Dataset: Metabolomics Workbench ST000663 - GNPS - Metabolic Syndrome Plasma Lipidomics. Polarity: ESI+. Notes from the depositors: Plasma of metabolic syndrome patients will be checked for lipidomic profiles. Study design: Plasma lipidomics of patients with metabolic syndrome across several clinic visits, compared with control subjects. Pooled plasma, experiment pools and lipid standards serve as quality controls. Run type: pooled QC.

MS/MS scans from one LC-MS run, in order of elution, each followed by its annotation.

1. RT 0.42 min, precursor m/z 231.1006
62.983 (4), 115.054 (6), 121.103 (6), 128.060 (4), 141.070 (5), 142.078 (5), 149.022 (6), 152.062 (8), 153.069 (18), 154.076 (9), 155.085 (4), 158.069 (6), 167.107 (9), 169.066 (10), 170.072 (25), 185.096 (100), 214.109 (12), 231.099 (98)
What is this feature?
Ion C14H15O3+; neutral C14H14O3, RDBE 8; structure open.
Assigned peaks: 115.054 C9H7+; 141.070 C11H9+; 153.069 C12H9+; 169.066 C12H9O+; 170.072 C12H10O+•; 185.096 C13H13O+

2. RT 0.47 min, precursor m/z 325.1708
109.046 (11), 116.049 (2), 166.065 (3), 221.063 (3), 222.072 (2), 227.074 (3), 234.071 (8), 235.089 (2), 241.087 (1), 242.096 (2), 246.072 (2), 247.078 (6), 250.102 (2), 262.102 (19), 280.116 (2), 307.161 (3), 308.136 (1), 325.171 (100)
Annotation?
[M+H]+ of Citalopram (C20H21FN2O); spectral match. CN(C)CCCC1(c2ccc(F)cc2)OCc2cc(C#N)ccc21.
Assigned peaks: 109.046 C7H6F+ fluorobenzyl; 116.049 C8H6N+; 166.065 C12H8N+; 221.063 C15H8FN+•; 222.072 C15H9FN+; 227.074 C14H10FNO+•; 242.096 C15H13FNO+; 247.078 C17H10FN+•; 250.102 C17H13FN+; 262.102 C18H13FN+; 307.161 C20H20FN2+; 325.171 C20H22FN2O+ precursor

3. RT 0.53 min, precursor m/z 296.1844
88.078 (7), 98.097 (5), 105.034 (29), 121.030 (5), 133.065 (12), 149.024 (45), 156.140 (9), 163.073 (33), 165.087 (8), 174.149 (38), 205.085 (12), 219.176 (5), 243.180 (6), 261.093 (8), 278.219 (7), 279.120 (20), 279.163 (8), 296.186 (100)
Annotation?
The ion is C16H26NO4+. Likely class: Benzene and substituted derivatives.
Candidates for C16H22O4 [M+NH4]+, with the chance of each: Dibutyl phthalate, CCCCOC(=O)c1ccccc1C(=O)OCCCC: 30%; Diisobutyl phthalate, CC(C)COC(=O)c1ccccc1C(=O)OCC(C)C: 5%; not listed: 65%
Assigned peaks: 98.097 C6H12N+; 105.034 C7H5O+; 121.030 C7H5O2+; 133.065 C9H9O+; 149.024 C8H5O3+; 156.140 C9H18NO+; 174.149 C9H20NO2+; 296.186 C16H26NO4+ precursor
